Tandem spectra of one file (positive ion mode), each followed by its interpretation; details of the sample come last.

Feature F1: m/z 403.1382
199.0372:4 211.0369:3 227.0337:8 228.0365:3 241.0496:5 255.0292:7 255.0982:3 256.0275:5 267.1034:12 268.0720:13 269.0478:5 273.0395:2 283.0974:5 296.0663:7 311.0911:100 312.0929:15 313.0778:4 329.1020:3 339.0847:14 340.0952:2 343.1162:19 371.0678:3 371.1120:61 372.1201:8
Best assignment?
Likely formula C21H22O8 ([M+H]+, ion C21H23O8+). (p = 0.94). Retention time: 171 s.
Peaks:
- 227.0337 C13H7O4+
- 241.0496 C14H9O4+
- 268.0720 C16H12O4+•
- 283.0974 C17H15O4+
- 311.0911 C18H15O5+
- 339.0847 C19H15O6+
- 343.1162 C19H19O6+
- 371.1120 C20H19O7+

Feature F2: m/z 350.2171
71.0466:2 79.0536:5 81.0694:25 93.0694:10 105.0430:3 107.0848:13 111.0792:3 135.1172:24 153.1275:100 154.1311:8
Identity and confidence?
Likely formula C16H28O7 ([M+NH4]+, ion C16H32NO7+). (p = 0.97). Retention time: 135 s.
Peaks:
- 79.0536 C6H7+
- 81.0694 C6H9+
- 93.0694 C7H9+
- 107.0848 C8H11+
- 135.1172 C10H15+
- 153.1275 C10H17O+

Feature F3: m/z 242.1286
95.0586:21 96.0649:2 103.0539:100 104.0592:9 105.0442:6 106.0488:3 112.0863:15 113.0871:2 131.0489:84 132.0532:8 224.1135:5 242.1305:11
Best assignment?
Likely formula C14H15N3O ([M+H]+, ion C14H16N3O+). Class: Cinnamic acids and derivatives. (p = 0.97). Retention time: 120 s.
Peaks:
- 103.0539 C8H7+
- 105.0442 C6H5N2+
- 112.0863 C5H10N3+
- 131.0489 C9H7O+
- 242.1305 C14H16N3O+ (precursor)
Structure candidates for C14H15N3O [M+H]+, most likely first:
- N-[2-(1H-imidazol-5-yl)ethyl]-3-phenylprop-2-enamide, O=C(C=Cc1ccccc1)NCCc1cnc[nH]1 (37%)
- something else (63%)

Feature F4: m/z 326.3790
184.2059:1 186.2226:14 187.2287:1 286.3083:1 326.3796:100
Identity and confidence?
Didecyl-dimethylammonium, CCCCCCCCCC[N+](C)(C)CCCCCCCCCC or a close isomer (C22H48N, [M]+). (p = 0.96). Retention time: 246 s.
Peaks:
- 184.2059 C12H26N+
- 186.2226 C12H28N+
- 326.3796 C22H48N+ (precursor)
Structure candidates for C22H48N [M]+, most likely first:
- Didecyl-dimethylammonium, CCCCCCCCCC[N+](C)(C)CCCCCCCCCC (96%)
- something else (4%)

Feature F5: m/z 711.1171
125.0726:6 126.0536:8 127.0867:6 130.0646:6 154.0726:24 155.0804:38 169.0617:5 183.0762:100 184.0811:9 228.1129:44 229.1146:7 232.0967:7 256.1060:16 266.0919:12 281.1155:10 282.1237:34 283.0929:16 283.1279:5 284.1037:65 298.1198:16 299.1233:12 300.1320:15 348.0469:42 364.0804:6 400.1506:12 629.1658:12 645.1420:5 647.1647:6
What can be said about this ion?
The ion is C21H29N8O16P2+. (p = 1.00). Retention time: 202 s.
Peaks:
- 127.0867 C6H11N2O+
- 130.0646 C9H8N+
- 154.0726 C5H8N5O+

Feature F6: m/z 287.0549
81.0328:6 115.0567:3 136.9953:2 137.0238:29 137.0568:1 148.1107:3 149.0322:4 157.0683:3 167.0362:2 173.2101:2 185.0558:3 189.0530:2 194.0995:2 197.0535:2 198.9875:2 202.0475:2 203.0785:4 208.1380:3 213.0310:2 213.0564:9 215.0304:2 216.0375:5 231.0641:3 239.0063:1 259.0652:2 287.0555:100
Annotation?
The ion is C15H11O6+. (p = 0.99). Retention time: 144 s.
Peaks:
- 81.0328 C5H5O+
- 137.0238 C7H5O3+
- 231.0641 C13H11O4+
- 287.0555 C15H11O6+ (precursor)

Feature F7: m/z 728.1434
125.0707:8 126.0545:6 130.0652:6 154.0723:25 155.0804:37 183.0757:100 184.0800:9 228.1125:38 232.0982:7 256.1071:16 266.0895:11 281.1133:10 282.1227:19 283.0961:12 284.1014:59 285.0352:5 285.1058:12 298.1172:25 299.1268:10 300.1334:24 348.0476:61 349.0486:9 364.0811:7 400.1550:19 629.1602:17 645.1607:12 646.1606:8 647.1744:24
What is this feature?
The ion is C30H30N7O11S2+. (p = 1.00). Retention time: 202 s.
Peaks:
- 125.0707 C6H9N2O+
- 126.0545 C6H8NO2+
- 130.0652 C9H8N+
- 154.0723 C5H8N5O+
- 155.0804 C5H9N5O+•
- 183.0757 C8H11N2O3+
- 629.1602 C30H25N6O10+
- 647.1744 C30H27N6O11+

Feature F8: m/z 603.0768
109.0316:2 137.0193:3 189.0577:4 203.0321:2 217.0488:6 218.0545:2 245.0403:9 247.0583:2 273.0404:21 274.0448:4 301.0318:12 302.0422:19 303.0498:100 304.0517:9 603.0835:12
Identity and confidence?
The ion is C30H19O14+. (p = 0.99). Retention time: 151 s.
Peaks:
- 217.0488 C12H9O4+
- 273.0404 C14H9O6+
- 302.0422 C15H10O7+•
- 303.0498 C15H11O7+
- 603.0835 C30H19O14+ (precursor)

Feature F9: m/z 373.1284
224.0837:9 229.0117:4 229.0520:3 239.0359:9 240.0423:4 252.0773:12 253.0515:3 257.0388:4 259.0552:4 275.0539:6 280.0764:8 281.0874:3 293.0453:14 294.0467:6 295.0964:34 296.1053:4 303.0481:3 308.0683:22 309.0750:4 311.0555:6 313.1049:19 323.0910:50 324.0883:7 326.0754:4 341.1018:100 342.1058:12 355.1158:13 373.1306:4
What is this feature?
The ion is C20H21O7+. (p = 0.94). Retention time: 163 s.
Peaks:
- 252.0773 C16H12O3+•
- 275.0539 C14H11O6+
- 293.0453 C17H9O5+
- 295.0964 C18H15O4+
- 308.0683 C18H12O5+•
- 309.0750 C18H13O5+
- 311.0555 C17H11O6+
- 323.0910 C19H15O5+
- 341.1018 C19H17O6+
- 355.1158 C20H19O6+
- 373.1306 C20H21O7+ (precursor)
Structure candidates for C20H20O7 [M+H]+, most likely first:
- isoherqueinone, COc1c(O)c2c3c(c1O)C(=O)C1(O)C(=C3C(C)=CC2=O)OC(C)C1(C)C (7%)
- Atrovenetinone methyl acetal, COC1(O)C(=O)c2c(O)cc(C)c3c4c(c(O)c(c23)C1=O)C(C)(C)C(C)O4 (4%)
- something else (89%)

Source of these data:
Acquired on: Maxis II HD Bruker q-TOF
Preparation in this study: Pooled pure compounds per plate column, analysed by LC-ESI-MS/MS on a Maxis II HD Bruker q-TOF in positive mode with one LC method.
Study design: A spectral library of natural product standards from the NIH NGC collection, analysed by untargeted LC-MS/MS in positive ionization mode. Each run is a pooled well of pure compounds from a 96-well plate, so there are no experimental groups to compare.
Run details: material: 1-(3-acetyl-2,4,6-trihydroxyphenyl)ethanone; run type: standard
Project: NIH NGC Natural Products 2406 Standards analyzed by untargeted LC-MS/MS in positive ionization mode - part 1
